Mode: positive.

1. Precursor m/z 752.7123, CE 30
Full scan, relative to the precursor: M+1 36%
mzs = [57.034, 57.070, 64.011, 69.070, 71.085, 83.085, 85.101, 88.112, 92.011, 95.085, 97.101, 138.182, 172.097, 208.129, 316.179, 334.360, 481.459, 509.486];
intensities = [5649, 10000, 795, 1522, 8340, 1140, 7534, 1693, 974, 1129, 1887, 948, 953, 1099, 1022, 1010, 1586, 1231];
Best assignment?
Fragments: 71.085 C5H11+, 57.070 C4H9+. Ion formula C47H94NO5+; adduct and structure open. Class: Glycerolipids. RT = 25.3 min

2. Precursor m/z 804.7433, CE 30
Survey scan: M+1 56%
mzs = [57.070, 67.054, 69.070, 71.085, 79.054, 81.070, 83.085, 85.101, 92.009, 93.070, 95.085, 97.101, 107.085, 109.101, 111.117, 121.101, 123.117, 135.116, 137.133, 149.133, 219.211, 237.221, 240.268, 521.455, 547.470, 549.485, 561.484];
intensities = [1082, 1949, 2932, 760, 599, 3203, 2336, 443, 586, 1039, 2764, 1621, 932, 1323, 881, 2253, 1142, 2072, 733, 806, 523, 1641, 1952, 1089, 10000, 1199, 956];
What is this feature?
Fragments: 547.470 C35H63O4+, 121.101 C9H13+, 95.085 C7H11+, 83.085 C6H11+, 81.070 C6H9+, 69.070 C5H9+. Tentative composition C51H98NO5+. RT = 25.6 min

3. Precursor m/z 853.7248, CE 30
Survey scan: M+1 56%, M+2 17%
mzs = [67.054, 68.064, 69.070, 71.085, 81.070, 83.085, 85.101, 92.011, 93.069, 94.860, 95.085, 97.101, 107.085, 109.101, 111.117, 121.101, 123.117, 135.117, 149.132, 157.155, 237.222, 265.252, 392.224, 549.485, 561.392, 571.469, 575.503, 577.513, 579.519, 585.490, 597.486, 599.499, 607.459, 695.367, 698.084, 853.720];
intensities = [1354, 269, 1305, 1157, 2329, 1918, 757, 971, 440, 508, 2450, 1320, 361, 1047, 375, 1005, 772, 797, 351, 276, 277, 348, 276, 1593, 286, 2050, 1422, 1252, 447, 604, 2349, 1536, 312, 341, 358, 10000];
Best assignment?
Peaks explained: 597.486 C37H66NaO4+, 95.085 C7H11+, 81.070 C6H9+. Tentative composition C53H98NaO6+. RT = 25.4 min

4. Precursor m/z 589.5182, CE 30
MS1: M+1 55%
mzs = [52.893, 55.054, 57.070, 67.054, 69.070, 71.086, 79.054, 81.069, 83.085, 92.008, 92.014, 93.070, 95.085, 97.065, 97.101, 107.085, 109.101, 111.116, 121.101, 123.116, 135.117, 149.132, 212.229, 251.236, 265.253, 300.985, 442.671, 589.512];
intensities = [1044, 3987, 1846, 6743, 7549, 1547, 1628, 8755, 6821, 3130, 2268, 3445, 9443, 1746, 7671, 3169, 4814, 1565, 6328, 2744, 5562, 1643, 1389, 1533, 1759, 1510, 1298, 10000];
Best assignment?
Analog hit: DG 34:1 | [M+H-H2O]+ | delta +12.0000 | +C. That gives C38H69O4+. The scaffold is a hypothesis. RT = 25.4 min

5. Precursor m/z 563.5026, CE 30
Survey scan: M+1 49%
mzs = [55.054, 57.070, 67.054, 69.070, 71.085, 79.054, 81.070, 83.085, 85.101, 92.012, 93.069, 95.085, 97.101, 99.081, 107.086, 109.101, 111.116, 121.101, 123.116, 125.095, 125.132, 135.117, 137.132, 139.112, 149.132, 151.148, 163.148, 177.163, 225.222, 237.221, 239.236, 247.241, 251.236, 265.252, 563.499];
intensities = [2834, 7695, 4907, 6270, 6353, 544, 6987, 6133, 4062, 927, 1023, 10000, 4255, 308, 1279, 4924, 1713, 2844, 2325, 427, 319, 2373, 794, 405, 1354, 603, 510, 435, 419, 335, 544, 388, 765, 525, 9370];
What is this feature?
Fragment formulas: 95.085 C7H11+, 81.070 C6H9+, 57.070 C4H9+. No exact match. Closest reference: DG 34:1 ([M+H-H2O]+ 577.5190), shifted by -14.0157 (-CH2). Ion formula C36H67O4+. RT = 25.1 min

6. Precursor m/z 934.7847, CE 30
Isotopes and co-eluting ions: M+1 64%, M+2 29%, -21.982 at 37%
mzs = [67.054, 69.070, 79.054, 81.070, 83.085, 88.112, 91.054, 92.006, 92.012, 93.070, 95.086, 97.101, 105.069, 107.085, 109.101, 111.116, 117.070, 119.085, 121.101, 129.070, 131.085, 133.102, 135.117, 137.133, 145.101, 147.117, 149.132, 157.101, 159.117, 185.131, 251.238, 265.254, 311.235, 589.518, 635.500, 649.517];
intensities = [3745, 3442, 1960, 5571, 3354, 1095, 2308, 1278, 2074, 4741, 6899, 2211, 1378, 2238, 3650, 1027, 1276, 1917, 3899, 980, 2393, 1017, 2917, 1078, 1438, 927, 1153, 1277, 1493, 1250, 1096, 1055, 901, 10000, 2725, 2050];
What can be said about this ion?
Fragment formulas: 589.518 C38H69O4+, 95.086 C7H11+. Ion formula C60H104NO6+; adduct and structure open. Class: Glycerolipids. RT = 24.7 min

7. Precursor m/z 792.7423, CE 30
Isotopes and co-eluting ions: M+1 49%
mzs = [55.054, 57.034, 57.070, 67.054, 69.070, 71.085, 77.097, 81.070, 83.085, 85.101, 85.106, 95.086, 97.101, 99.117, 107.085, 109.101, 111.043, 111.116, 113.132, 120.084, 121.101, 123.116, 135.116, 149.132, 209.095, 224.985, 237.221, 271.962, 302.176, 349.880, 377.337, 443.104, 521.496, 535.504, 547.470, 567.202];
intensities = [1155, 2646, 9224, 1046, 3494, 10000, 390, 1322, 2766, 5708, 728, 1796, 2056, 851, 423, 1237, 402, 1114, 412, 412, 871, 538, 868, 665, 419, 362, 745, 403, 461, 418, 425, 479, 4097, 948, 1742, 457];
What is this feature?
Assigned ions: 85.101 C6H13+, 83.085 C6H11+, 71.085 C5H11+, 69.070 C5H9+, 57.070 C4H9+, 57.034 C3H5O+. C50H98NO5+; most likely C50H94O5 as [M+NH4]+. No structure assigned. Class: Glycerolipids. RT = 25.6 min

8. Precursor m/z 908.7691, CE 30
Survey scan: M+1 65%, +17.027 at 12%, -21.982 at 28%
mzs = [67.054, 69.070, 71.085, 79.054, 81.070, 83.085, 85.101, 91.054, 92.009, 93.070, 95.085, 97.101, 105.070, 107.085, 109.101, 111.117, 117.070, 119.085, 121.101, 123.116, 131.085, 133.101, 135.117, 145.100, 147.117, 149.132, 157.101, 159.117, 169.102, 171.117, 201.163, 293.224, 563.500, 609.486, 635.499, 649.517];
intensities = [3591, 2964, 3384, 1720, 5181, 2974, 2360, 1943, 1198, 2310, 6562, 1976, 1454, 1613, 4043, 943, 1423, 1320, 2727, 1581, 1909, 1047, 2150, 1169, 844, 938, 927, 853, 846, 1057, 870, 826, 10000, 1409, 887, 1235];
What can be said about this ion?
Level 3: TG 55:7 | C58H98O6 | [M+NH4]+. RT = 24.7 min

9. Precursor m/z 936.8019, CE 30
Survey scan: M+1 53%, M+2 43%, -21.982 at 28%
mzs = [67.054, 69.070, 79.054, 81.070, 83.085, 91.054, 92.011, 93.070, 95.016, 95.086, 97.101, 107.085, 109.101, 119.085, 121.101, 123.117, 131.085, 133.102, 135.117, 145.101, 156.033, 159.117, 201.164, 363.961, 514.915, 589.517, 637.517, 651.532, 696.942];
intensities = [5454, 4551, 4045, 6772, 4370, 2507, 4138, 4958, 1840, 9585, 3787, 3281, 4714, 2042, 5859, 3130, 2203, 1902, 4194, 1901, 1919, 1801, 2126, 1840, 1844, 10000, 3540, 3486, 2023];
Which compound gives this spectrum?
Lipid: TG 57:7 (C60H102O6, [M+NH4]+). RT = 24.9 min

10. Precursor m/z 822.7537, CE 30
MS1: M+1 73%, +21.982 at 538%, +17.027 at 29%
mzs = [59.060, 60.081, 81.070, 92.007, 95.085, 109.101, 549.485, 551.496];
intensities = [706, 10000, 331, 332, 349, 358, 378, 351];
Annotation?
Ion formula C51H100NO6+; adduct and structure open. RT = 24.5 min

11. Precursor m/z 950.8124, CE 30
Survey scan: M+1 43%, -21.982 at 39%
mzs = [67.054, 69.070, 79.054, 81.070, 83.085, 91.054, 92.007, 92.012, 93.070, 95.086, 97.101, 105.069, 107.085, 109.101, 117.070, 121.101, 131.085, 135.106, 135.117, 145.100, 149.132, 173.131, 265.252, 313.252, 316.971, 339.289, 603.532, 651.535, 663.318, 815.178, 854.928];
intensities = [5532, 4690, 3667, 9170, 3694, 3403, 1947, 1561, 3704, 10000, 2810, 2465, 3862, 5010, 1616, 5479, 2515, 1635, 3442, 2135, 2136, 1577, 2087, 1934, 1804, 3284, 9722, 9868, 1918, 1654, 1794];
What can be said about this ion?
Assigned ions: 651.535 C43H71O4+, 603.532 C39H71O4+, 95.086 C7H11+. Level 3: TG 58:7 | C61H104O6 | [M+NH4]+. RT = 25.2 min

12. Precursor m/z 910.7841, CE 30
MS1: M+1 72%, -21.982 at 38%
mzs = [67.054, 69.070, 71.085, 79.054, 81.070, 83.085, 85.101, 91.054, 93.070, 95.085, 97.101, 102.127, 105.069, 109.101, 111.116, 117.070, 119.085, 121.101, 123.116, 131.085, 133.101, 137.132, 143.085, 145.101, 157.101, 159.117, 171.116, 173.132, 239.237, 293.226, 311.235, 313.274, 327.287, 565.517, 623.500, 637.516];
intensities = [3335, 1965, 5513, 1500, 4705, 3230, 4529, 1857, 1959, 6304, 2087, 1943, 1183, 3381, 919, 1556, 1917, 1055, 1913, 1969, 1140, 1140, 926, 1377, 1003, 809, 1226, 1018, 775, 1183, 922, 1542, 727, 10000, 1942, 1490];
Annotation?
Ion formula C58H104NO6+; adduct and structure open. Class: Glycerolipids. RT = 25.5 min

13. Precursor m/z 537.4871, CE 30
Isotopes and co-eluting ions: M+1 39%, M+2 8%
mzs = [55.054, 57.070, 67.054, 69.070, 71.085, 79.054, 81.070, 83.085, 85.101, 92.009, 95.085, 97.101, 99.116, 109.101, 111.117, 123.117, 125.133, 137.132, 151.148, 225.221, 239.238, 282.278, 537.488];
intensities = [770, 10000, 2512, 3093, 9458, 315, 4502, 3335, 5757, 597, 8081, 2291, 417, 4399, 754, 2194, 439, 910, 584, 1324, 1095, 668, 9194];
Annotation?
Fragment formulas: 95.085 C7H11+, 71.085 C5H11+, 57.070 C4H9+. Ion formula C34H65O4+; adduct and structure open. Class: Glycerolipids. RT = 25.3 min

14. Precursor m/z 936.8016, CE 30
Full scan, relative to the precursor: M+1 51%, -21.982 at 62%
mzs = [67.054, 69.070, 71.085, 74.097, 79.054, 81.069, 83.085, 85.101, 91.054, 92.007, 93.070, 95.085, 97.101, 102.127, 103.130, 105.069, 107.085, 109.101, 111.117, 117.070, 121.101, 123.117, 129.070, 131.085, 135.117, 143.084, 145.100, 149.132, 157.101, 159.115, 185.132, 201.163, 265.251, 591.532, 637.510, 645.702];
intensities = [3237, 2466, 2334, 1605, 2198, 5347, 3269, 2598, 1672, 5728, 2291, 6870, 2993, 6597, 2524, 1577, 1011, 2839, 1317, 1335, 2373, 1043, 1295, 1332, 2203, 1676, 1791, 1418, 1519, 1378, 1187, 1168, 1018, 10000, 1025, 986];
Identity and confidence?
Ion formula C60H106NO6+; adduct and structure open. Class: Glycerolipids. RT = 25.5 min

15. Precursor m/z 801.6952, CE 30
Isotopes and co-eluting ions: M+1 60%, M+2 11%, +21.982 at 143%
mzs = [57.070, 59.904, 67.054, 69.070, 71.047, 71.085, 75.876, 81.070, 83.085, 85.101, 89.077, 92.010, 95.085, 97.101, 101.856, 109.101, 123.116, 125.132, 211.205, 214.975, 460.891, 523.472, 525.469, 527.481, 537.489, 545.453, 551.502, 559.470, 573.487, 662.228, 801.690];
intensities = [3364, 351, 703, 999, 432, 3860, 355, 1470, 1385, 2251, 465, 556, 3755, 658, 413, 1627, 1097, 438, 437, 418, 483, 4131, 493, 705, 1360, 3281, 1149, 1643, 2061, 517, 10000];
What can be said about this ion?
Tentative composition C49H94NaO6+. RT = 25.6 min

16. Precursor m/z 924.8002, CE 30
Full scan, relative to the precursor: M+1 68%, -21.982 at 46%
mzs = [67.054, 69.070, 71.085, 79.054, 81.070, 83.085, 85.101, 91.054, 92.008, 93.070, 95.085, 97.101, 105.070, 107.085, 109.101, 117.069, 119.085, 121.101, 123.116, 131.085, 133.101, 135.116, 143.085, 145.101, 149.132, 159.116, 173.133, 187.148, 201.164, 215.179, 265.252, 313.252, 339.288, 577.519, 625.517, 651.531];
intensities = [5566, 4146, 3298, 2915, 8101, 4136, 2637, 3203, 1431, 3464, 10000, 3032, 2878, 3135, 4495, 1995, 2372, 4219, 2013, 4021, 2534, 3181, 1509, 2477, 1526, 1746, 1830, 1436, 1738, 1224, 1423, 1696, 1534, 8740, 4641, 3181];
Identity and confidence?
Ion formula C59H106NO6+; adduct and structure open. RT = 25.3 min

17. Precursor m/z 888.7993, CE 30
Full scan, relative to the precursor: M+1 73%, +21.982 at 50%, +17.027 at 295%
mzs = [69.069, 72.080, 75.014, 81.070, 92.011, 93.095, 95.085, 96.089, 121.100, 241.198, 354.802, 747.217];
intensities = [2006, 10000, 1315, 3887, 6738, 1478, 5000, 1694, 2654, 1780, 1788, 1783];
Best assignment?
Fragment formulas: 121.100 C9H13+, 95.085 C7H11+, 81.070 C6H9+, 69.069 C5H9+. Ion formula C56H106NO6+; adduct and structure open. RT = 25.1 min

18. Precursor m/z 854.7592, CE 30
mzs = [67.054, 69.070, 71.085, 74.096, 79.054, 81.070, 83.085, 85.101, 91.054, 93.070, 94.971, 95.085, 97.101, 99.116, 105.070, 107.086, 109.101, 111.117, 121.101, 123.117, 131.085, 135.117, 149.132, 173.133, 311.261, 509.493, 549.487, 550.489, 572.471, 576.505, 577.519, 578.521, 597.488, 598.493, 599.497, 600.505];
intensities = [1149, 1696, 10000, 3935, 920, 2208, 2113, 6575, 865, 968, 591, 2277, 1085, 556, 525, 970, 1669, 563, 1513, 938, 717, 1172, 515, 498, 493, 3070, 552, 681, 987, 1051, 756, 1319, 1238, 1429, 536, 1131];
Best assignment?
Peaks explained: 85.101 C6H13+, 71.085 C5H11+. Ion formula C55H100NO5+; adduct and structure open. RT = 25.5 min

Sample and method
Organism or sample type: Mus musculus
Mass spectrometer: Thermo Q Exactive Orbitrap
Preparation in this study: Modified Folch extraction (methanol/chloroform/water 5:5:2) with internal standards; UHPLC on Accucore C30 column, Q Exactive Orbitrap, positive mode, full MS 200-2000 m/z with data-dependent MS2.
Strain: 3T3-L1
Dose: 100 uM
Treatment: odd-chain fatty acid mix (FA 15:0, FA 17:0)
Genotype: wild type
Material: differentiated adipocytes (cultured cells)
Time: 96 h
Data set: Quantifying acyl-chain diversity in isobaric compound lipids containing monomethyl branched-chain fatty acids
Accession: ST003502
